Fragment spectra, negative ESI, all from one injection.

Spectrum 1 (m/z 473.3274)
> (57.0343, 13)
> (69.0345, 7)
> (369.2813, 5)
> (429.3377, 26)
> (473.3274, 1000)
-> Ion formula C29H45O5-; adduct and structure open. Energy setting: 27.5.
Annotated peaks: m/z 57.0343 C3H5O-; m/z 69.0345 C4H5O-; m/z 369.2813 C25H37O2-; m/z 429.3377 C28H45O3- (loss of CO2); m/z 473.3274 C29H45O5- precursor

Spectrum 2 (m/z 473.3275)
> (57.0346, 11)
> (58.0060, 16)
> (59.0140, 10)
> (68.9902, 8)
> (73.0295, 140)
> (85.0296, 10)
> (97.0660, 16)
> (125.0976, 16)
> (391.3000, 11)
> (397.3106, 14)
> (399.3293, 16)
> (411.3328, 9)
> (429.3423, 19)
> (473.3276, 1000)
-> Ion formula C29H45O5-; adduct and structure open. Energy setting: 27.5.
Annotated peaks: m/z 57.0346 C3H5O-; m/z 59.0140 C2H3O2-; m/z 73.0295 C3H5O2-; m/z 85.0296 C4H5O2-; m/z 97.0660 C6H9O-; m/z 125.0976 C8H13O-; m/z 391.3000 C28H39O- (loss of CH6O4); m/z 397.3106 C27H41O2- (loss of C2H4O3); m/z 473.3276 C29H45O5- precursor

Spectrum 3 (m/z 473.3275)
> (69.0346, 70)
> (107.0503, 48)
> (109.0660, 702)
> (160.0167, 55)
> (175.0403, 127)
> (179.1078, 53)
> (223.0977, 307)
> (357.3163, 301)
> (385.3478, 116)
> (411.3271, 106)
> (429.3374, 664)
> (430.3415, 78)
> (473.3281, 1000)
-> Ion formula C29H45O5-; adduct and structure open. Energy setting: 27.5.
Annotated peaks: m/z 69.0346 C4H5O-; m/z 107.0503 C7H7O-; m/z 109.0660 C7H9O-; m/z 175.0403 C10H7O3-; m/z 179.1078 C11H15O2-; m/z 223.0977 C12H15O4-; m/z 357.3163 C25H41O-; m/z 385.3478 C27H45O- (loss of C2O4); m/z 411.3271 C28H43O2- (loss of CH2O3); m/z 429.3374 C28H45O3- (loss of CO2); m/z 473.3281 C29H45O5- precursor

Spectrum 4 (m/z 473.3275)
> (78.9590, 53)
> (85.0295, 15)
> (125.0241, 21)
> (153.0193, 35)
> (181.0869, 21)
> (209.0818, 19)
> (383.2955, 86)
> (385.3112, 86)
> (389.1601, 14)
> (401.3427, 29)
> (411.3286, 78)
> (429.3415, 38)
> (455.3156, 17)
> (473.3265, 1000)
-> Ion formula C29H45O5-; adduct and structure open. Energy setting: 27.5.
Annotated peaks: m/z 85.0295 C4H5O2-; m/z 125.0241 C6H5O3-; m/z 153.0193 C7H5O4-; m/z 181.0869 C10H13O3-; m/z 209.0818 C11H13O4-; m/z 383.2955 C26H39O2- (loss of C3H6O3); m/z 385.3112 C26H41O2- (loss of C3H4O3); m/z 401.3427 C27H45O2- (loss of C2O3); m/z 411.3286 C28H43O2- (loss of CH2O3); m/z 473.3265 C29H45O5- precursor

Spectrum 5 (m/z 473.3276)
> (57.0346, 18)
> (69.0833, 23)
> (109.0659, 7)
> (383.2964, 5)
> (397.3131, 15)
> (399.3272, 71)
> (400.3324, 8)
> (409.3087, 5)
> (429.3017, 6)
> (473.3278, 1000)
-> Ion formula C29H45O5-; adduct and structure open. Energy setting: 27.5.
Annotated peaks: m/z 57.0346 C3H5O-; m/z 109.0659 C7H9O-; m/z 383.2964 C26H39O2- (loss of C3H6O3); m/z 397.3131 C27H41O2- (loss of C2H4O3); m/z 399.3272 C27H43O2- (loss of C2H2O3); m/z 429.3017 C27H41O4- (loss of C2H4O); m/z 473.3278 C29H45O5- precursor

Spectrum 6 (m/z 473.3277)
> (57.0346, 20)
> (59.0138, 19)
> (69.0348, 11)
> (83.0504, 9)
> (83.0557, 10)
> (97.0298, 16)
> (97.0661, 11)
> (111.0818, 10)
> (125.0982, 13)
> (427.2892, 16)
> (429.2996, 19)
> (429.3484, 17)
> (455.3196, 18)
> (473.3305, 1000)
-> Ion formula C29H45O5-; adduct and structure open. Energy setting: 27.5.
Annotated peaks: m/z 57.0346 C3H5O-; m/z 59.0138 C2H3O2-; m/z 69.0348 C4H5O-; m/z 83.0504 C5H7O-; m/z 97.0298 C5H5O2-; m/z 97.0661 C6H9O-; m/z 111.0818 C7H11O-; m/z 125.0982 C8H13O-; m/z 473.3305 C29H45O5- precursor

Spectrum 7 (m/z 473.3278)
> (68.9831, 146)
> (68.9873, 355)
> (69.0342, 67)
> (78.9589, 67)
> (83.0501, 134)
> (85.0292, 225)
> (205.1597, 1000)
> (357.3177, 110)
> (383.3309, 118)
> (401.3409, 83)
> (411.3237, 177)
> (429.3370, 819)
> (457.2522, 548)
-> Ion formula C29H45O5-; adduct and structure open. Energy setting: 27.5.
Annotated peaks: m/z 69.0342 C4H5O-; m/z 83.0501 C5H7O-; m/z 85.0292 C4H5O2-; m/z 205.1597 C14H21O-; m/z 357.3177 C25H41O-; m/z 429.3370 C28H45O3- (loss of CO2)

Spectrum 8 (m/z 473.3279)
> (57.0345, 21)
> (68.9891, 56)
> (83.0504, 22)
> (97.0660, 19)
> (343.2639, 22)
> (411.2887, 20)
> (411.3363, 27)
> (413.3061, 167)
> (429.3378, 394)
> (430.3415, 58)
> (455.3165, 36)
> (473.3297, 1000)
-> Ion formula C29H45O5-; adduct and structure open. Energy setting: 27.5.
Annotated peaks: m/z 57.0345 C3H5O-; m/z 83.0504 C5H7O-; m/z 97.0660 C6H9O-; m/z 343.2639 C23H35O2-; m/z 413.3061 C27H41O3- (loss of C2H4O2); m/z 429.3378 C28H45O3- (loss of CO2); m/z 455.3165 C29H43O4- (loss of H2O); m/z 473.3297 C29H45O5- precursor

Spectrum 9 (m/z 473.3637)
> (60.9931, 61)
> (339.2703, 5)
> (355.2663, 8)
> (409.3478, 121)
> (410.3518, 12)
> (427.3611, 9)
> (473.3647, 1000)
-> Ion formula C30H49O4-; adduct and structure open. Energy setting: 27.5.
Annotated peaks: m/z 60.9931 CHO3-; m/z 339.2703 C24H35O-; m/z 409.3478 C29H45O- (loss of CH2O2 + H2O); m/z 473.3647 C30H49O4- precursor

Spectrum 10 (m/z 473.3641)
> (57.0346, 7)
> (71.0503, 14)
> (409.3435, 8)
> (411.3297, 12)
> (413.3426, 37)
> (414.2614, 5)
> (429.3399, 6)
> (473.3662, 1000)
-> Ion formula C30H49O4-; adduct and structure open. Energy setting: 27.5.
Annotated peaks: m/z 57.0346 C3H5O-; m/z 71.0503 C4H7O-; m/z 413.3426 C28H45O2- (loss of C2H4O2); m/z 473.3662 C30H49O4- precursor

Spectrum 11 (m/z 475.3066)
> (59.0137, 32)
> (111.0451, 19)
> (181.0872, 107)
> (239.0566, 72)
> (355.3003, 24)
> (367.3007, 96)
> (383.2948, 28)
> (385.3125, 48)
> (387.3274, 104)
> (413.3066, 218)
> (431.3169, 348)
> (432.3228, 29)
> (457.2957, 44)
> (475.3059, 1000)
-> Ion formula C28H43O6-; adduct and structure open. Energy setting: 27.5.
Annotated peaks: m/z 59.0137 C2H3O2-; m/z 111.0451 C6H7O2-; m/z 181.0872 C10H13O3-; m/z 239.0566 C11H11O6-; m/z 355.3003 C25H39O-; m/z 367.3007 C26H39O-; m/z 383.2948 C26H39O2- (loss of C2H4O4); m/z 385.3125 C26H41O2- (loss of C2H2O4); m/z 387.3274 C26H43O2- (loss of C2O4); m/z 413.3066 C27H41O3- (loss of CH2O3); m/z 431.3169 C27H43O4- (loss of CO2); m/z 457.2957 C28H41O5- (loss of H2O); m/z 475.3059 C28H43O6- precursor

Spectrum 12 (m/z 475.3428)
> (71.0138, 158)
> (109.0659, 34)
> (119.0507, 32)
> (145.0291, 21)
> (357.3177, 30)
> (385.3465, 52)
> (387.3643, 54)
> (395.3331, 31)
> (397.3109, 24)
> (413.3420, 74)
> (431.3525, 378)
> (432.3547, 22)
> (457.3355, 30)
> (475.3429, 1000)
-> Ion formula C29H47O5-; adduct and structure open. Energy setting: 27.5.
Annotated peaks: m/z 71.0138 C3H3O2-; m/z 109.0659 C7H9O-; m/z 119.0507 C8H7O-; m/z 145.0291 C9H5O2-; m/z 357.3177 C25H41O-; m/z 387.3643 C27H47O- (loss of C2O4); m/z 395.3331 C28H43O- (loss of CH4O4); m/z 397.3109 C27H41O2- (loss of C2H6O3); m/z 413.3420 C28H45O2- (loss of CH2O3); m/z 431.3525 C28H47O3- (loss of CO2); m/z 475.3429 C29H47O5- precursor

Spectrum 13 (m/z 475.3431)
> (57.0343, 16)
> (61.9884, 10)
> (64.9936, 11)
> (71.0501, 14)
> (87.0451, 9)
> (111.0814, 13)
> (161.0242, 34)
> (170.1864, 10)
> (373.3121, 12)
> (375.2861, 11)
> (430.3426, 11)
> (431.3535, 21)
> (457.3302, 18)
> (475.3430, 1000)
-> Ion formula C29H47O5-; adduct and structure open. Energy setting: 27.5.
Annotated peaks: m/z 57.0343 C3H5O-; m/z 71.0501 C4H7O-; m/z 87.0451 C4H7O2-; m/z 111.0814 C7H11O-; m/z 161.0242 C9H5O3-; m/z 373.3121 C25H41O2-; m/z 431.3535 C28H47O3- (loss of CO2); m/z 475.3430 C29H47O5- precursor

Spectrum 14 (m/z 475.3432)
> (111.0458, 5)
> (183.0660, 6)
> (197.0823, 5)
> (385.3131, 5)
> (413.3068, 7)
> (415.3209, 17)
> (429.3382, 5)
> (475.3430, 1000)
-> Ion formula C29H47O5-; adduct and structure open. Energy setting: 27.5.
Annotated peaks: m/z 111.0458 C6H7O2-; m/z 183.0660 C9H11O4-; m/z 197.0823 C10H13O4-; m/z 385.3131 C26H41O2- (loss of C3H6O3); m/z 413.3068 C27H41O3- (loss of C2H6O2); m/z 415.3209 C27H43O3- (loss of C2H4O2); m/z 429.3382 C28H45O3- (loss of CH2O2); m/z 475.3430 C29H47O5- precursor

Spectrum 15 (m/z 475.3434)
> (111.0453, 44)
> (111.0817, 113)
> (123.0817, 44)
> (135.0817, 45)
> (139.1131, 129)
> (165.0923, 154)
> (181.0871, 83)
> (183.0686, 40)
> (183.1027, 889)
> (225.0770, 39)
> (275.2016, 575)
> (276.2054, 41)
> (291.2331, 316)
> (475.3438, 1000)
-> Ion formula C29H47O5-; adduct and structure open. Energy setting: 27.5.
Annotated peaks: m/z 111.0453 C6H7O2-; m/z 111.0817 C7H11O-; m/z 123.0817 C8H11O-; m/z 135.0817 C9H11O-; m/z 139.1131 C9H15O-; m/z 165.0923 C10H13O2-; m/z 181.0871 C10H13O3-; m/z 183.1027 C10H15O3-; m/z 225.0770 C11H13O5-; m/z 275.2016 C18H27O2-; m/z 291.2331 C19H31O2-; m/z 475.3438 C29H47O5- precursor

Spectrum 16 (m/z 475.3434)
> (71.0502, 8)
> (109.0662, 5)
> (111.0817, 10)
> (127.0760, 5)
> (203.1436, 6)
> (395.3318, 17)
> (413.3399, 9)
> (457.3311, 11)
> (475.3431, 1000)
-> Ion formula C29H47O5-; adduct and structure open. Energy setting: 27.5.
Annotated peaks: m/z 71.0502 C4H7O-; m/z 109.0662 C7H9O-; m/z 111.0817 C7H11O-; m/z 127.0760 C7H11O2-; m/z 203.1436 C14H19O-; m/z 395.3318 C28H43O- (loss of CH4O4); m/z 475.3431 C29H47O5- precursor

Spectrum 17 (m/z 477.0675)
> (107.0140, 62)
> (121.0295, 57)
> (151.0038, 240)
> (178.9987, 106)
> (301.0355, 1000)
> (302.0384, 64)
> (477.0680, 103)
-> Quercetin-3-O-glucuronide, C21H18O13, [M-H]-, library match (level 2). SMILES O=C(O)C1OC(Oc2c(-c3ccc(O)c(O)c3)oc3cc(O)cc(O)c3c2=O)C(O)C(O)C1O No standard was run, so an isomer is possible. Energy setting: 27.5.
Annotated peaks: m/z 121.0295 C7H5O2-; m/z 301.0355 C15H9O7-; m/z 477.0680 C21H17O13- precursor

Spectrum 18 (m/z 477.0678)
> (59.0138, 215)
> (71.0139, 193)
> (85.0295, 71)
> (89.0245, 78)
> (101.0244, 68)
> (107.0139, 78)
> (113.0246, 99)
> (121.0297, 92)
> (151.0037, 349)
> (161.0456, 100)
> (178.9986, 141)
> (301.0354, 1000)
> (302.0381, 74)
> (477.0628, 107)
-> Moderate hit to Quercetin-3-O-glucuronide, O=C(O)C1OC(Oc2c(-c3ccc(O)c(O)c3)oc3cc(O)cc(O)c3c2=O)C(O)C(O)C1O; C21H18O13 as [M-H]-. The formula is firmer than the structure. Energy setting: 27.5.
Annotated peaks: m/z 59.0138 C2H3O2-; m/z 71.0139 C3H3O2-; m/z 85.0295 C4H5O2-; m/z 113.0246 C5H5O3-; m/z 121.0297 C7H5O2-; m/z 301.0354 C15H9O7-; m/z 477.0628 C21H17O13- precursor

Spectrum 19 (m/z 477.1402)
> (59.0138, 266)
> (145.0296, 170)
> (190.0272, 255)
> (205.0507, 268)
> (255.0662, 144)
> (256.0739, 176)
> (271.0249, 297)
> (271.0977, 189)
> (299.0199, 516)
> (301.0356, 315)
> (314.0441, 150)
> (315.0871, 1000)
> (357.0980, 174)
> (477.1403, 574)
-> C23H25O11-; most likely C23H26O11 as [M-H]-. No structure assigned. Energy setting: 27.5.
Ranked candidates for C23H26O11 [M-H]-: capituloside, O=C(CCC1OC2OC(CO)C(O)C(O)C2OC1c1ccc(O)c(O)c1)c1ccc(O)c(O)c1 0.06; OCC1OC2OC3CCC(c4ccc(O)c(O)c4)(c4ccc(O)c(O)c4)OC3OC2C(O)C1O 0.05; COc1cc(C2Cc3cccc(O)c3C(=O)O2)cc(OC)c1OC1OC(CO)C(O)C(O)C1O 0.05; Persicoside, COc1cc2c(c(OC3OC(CO)C(O)C(O)C3O)c1)C(=O)CC(c1ccc(OC)c(O)c1)O2 0.04; not listed 0.80
Annotated peaks: m/z 59.0138 C2H3O2-; m/z 145.0296 C9H5O2-; m/z 190.0272 C10H6O4-•; m/z 205.0507 C11H9O4-; m/z 255.0662 C15H11O4-; m/z 256.0739 C15H12O4-•; m/z 271.0977 C16H15O4-; m/z 301.0356 C15H9O7-; m/z 314.0441 C16H10O7-•; m/z 315.0871 C17H15O6-; m/z 357.0980 C19H17O7-; m/z 477.1403 C23H25O11- precursor

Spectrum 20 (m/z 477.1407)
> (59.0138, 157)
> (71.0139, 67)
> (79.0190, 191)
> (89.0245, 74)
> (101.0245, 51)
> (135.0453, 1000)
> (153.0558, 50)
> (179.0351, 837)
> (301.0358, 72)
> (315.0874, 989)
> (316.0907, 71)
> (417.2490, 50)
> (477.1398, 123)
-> C23H25O11-; most likely C23H26O11 as [M-H]-. No structure assigned. Likely class: Flavonoids. Energy setting: 27.5.
Annotated peaks: m/z 59.0138 C2H3O2-; m/z 71.0139 C3H3O2-; m/z 79.0190 C5H3O-; m/z 89.0245 C3H5O3-; m/z 101.0245 C4H5O3-; m/z 135.0453 C8H7O2-; m/z 153.0558 C8H9O3-; m/z 179.0351 C9H7O4-; m/z 301.0358 C15H9O7-; m/z 315.0874 C17H15O6-; m/z 477.1398 C23H25O11- precursor

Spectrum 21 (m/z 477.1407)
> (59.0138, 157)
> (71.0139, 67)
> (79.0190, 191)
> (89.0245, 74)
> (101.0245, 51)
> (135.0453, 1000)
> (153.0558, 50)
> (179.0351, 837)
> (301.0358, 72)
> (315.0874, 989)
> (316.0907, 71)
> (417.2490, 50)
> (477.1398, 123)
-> C23H25O11-; most likely C23H26O11 as [M-H]-. No structure assigned. Likely class: Flavonoids. Energy setting: 27.5.
Annotated peaks: m/z 59.0138 C2H3O2-; m/z 71.0139 C3H3O2-; m/z 79.0190 C5H3O-; m/z 89.0245 C3H5O3-; m/z 101.0245 C4H5O3-; m/z 135.0453 C8H7O2-; m/z 153.0558 C8H9O3-; m/z 179.0351 C9H7O4-; m/z 301.0358 C15H9O7-; m/z 315.0874 C17H15O6-; m/z 477.1398 C23H25O11- precursor

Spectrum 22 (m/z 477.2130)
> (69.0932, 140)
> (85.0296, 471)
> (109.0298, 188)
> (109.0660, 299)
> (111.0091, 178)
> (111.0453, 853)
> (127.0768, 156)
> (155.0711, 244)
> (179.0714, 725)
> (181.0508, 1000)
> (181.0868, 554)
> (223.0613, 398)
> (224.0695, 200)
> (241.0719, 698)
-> C25H33O9-; most likely C25H34O9 as [M-H]-. No structure assigned. Energy setting: 27.5.
Annotated peaks: m/z 85.0296 C4H5O2-; m/z 109.0298 C6H5O2-; m/z 109.0660 C7H9O-; m/z 111.0091 C5H3O3-; m/z 111.0453 C6H7O2-; m/z 127.0768 C7H11O2-; m/z 155.0711 C8H11O3-; m/z 179.0714 C10H11O3-; m/z 181.0508 C9H9O4-; m/z 181.0868 C10H13O3-; m/z 223.0613 C11H11O5-; m/z 224.0695 C11H12O5-•; m/z 241.0719 C11H13O6-

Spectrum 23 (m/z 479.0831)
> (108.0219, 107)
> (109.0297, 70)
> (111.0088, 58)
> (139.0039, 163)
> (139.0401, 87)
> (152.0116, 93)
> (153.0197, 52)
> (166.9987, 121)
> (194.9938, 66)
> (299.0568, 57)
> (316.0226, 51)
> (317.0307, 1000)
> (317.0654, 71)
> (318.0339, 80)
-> C21H19O13-; most likely C21H20O13 as [M-H]-. No structure assigned. Energy setting: 27.5.
Annotated peaks: m/z 108.0219 C6H4O2-•; m/z 109.0297 C6H5O2-; m/z 111.0088 C5H3O3-; m/z 139.0401 C7H7O3-; m/z 153.0197 C7H5O4-; m/z 299.0568 C16H11O6-; m/z 317.0307 C15H9O8-

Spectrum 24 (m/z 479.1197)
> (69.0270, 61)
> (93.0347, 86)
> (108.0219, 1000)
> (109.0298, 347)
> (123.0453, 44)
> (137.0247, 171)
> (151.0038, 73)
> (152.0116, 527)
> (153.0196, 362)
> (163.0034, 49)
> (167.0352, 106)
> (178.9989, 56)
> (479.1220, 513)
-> C22H23O12-; most likely C22H24O12 as [M-H]-. No structure assigned. Energy setting: 27.5.
Annotated peaks: m/z 93.0347 C6H5O-; m/z 108.0219 C6H4O2-•; m/z 109.0298 C6H5O2-; m/z 123.0453 C7H7O2-; m/z 137.0247 C7H5O3-; m/z 152.0116 C7H4O4-•; m/z 153.0196 C7H5O4-; m/z 167.0352 C8H7O4-; m/z 479.1220 C22H23O12- precursor

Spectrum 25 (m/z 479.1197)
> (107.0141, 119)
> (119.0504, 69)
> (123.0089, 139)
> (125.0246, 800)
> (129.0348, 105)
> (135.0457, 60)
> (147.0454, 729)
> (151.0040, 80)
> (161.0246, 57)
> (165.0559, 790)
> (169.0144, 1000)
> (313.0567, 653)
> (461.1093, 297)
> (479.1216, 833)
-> Ion formula C22H23O12-; adduct and structure open. Energy setting: 27.5.
Annotated peaks: m/z 119.0504 C8H7O-; m/z 125.0246 C6H5O3-; m/z 129.0348 C9H5O-; m/z 135.0457 C8H7O2-; m/z 147.0454 C9H7O2-; m/z 161.0246 C9H5O3-; m/z 165.0559 C9H9O3-; m/z 169.0144 C7H5O5-; m/z 313.0567 C13H13O9-; m/z 461.1093 C22H21O11- (loss of H2O); m/z 479.1216 C22H23O12- precursor

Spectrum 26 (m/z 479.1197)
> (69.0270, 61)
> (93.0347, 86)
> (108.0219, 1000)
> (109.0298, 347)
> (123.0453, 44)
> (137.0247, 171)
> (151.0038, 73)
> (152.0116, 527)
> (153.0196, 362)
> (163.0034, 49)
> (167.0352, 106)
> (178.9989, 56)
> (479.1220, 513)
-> C22H23O12-; most likely C22H24O12 as [M-H]-. No structure assigned. Energy setting: 27.5.
Annotated peaks: m/z 93.0347 C6H5O-; m/z 108.0219 C6H4O2-•; m/z 109.0298 C6H5O2-; m/z 123.0453 C7H7O2-; m/z 137.0247 C7H5O3-; m/z 152.0116 C7H4O4-•; m/z 153.0196 C7H5O4-; m/z 167.0352 C8H7O4-; m/z 479.1220 C22H23O12- precursor

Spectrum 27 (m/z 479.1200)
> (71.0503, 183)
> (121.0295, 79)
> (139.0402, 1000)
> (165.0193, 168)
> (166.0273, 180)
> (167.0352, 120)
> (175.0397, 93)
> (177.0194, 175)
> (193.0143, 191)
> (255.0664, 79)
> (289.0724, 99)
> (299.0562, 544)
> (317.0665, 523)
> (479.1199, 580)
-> C22H23O12-; most likely C22H24O12 as [M-H]-. No structure assigned. Likely class: Flavonoids. Energy setting: 27.5.
Annotated peaks: m/z 71.0503 C4H7O-; m/z 121.0295 C7H5O2-; m/z 139.0402 C7H7O3-; m/z 165.0193 C8H5O4-; m/z 166.0273 C8H6O4-•; m/z 167.0352 C8H7O4-; m/z 175.0397 C10H7O3-; m/z 177.0194 C9H5O4-; m/z 193.0143 C9H5O5-; m/z 255.0664 C15H11O4-; m/z 289.0724 C15H13O6-; m/z 299.0562 C16H11O6-; m/z 317.0665 C16H13O7-; m/z 479.1199 C22H23O12- precursor

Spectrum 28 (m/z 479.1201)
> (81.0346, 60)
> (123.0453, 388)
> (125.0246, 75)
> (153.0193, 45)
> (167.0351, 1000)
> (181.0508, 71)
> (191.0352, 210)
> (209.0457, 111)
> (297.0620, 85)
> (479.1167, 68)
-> C22H23O12-; most likely C22H24O12 as [M-H]-. No structure assigned. Energy setting: 27.5.
Annotated peaks: m/z 81.0346 C5H5O-; m/z 123.0453 C7H7O2-; m/z 125.0246 C6H5O3-; m/z 153.0193 C7H5O4-; m/z 167.0351 C8H7O4-; m/z 181.0508 C9H9O4-; m/z 191.0352 C10H7O4-; m/z 209.0457 C10H9O5-; m/z 297.0620 C13H13O8-; m/z 479.1167 C22H23O12- precursor

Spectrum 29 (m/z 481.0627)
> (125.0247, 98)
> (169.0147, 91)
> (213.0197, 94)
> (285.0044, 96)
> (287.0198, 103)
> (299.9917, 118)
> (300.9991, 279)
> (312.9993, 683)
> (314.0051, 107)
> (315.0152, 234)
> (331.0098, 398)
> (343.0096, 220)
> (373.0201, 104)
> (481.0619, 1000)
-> C20H17O14-; most likely C20H18O14 as [M-H]-. No structure assigned. Energy setting: 27.5.
Annotated peaks: m/z 125.0247 C6H5O3-; m/z 169.0147 C7H5O5-; m/z 373.0201 C17H9O10-; m/z 481.0619 C20H17O14- precursor

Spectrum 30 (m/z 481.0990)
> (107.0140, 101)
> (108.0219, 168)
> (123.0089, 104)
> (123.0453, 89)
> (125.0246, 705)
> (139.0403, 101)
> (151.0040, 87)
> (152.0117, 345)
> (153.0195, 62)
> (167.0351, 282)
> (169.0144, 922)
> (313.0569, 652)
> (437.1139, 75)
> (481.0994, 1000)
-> Ion formula C21H21O13-; adduct and structure open. Likely class: Tannins. Energy setting: 27.5.
Annotated peaks: m/z 108.0219 C6H4O2-•; m/z 123.0453 C7H7O2-; m/z 125.0246 C6H5O3-; m/z 139.0403 C7H7O3-; m/z 152.0117 C7H4O4-•; m/z 153.0195 C7H5O4-; m/z 167.0351 C8H7O4-; m/z 169.0144 C7H5O5-; m/z 313.0569 C13H13O9-; m/z 481.0994 C21H21O13- precursor

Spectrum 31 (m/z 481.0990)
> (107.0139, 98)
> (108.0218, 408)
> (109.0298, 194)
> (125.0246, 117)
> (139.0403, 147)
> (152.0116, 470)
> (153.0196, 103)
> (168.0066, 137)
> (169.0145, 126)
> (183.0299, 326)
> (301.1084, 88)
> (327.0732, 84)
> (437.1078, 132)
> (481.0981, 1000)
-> C21H21O13-; most likely C21H22O13 as [M-H]-. No structure assigned. Energy setting: 27.5.
Ranked candidates for C21H22O13 [M-H]-: COc1cc(C(=O)OCC2OC(Oc3ccc(O)c(C(=O)O)c3)C(O)C(O)C2O)cc(O)c1O (in silico) 0.13; COc1c(O)cc(C(=O)OCC2OC(Oc3ccc(O)c(C(=O)O)c3)C(O)C(O)C2O)cc1O (in silico) 0.05; COc1cc(C(=O)O)ccc1OC1OC(COC(=O)c2cc(O)c(O)c(O)c2)C(O)C(O)C1O 0.03; not listed 0.79
Annotated peaks: m/z 108.0218 C6H4O2-•; m/z 109.0298 C6H5O2-; m/z 125.0246 C6H5O3-; m/z 139.0403 C7H7O3-; m/z 152.0116 C7H4O4-•; m/z 153.0196 C7H5O4-; m/z 168.0066 C7H4O5-•; m/z 169.0145 C7H5O5-; m/z 183.0299 C8H7O5-; m/z 301.1084 C17H17O5-; m/z 327.0732 C14H15O9-; m/z 481.0981 C21H21O13- precursor

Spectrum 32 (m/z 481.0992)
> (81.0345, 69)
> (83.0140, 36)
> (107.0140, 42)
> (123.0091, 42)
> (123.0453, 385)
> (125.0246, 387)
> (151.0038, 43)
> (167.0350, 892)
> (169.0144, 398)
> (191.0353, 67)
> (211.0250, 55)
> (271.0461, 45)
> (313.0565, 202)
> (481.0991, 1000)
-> Ion formula C21H21O13-; adduct and structure open. Energy setting: 27.5.
Annotated peaks: m/z 81.0345 C5H5O-; m/z 83.0140 C4H3O2-; m/z 123.0453 C7H7O2-; m/z 125.0246 C6H5O3-; m/z 167.0350 C8H7O4-; m/z 169.0144 C7H5O5-; m/z 191.0353 C10H7O4-; m/z 211.0250 C9H7O6-; m/z 271.0461 C11H11O8-; m/z 313.0565 C13H13O9-; m/z 481.0991 C21H21O13- precursor

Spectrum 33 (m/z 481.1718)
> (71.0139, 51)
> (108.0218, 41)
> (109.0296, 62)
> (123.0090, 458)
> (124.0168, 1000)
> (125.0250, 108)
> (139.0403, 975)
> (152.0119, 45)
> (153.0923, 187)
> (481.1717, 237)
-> C23H29O11-; most likely C23H30O11 as [M-H]-. No structure assigned. Energy setting: 27.5.
Annotated peaks: m/z 71.0139 C3H3O2-; m/z 109.0296 C6H5O2-; m/z 124.0168 C6H4O3-•; m/z 125.0250 C6H5O3-; m/z 139.0403 C7H7O3-; m/z 153.0923 C9H13O2-; m/z 481.1717 C23H29O11- precursor

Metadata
Study organism: Callistemon rigidus
Acquired on: Q Exactive
Dataset: Reference metabolome of Callistemon rigidus, several tissues, redundant spectra removed
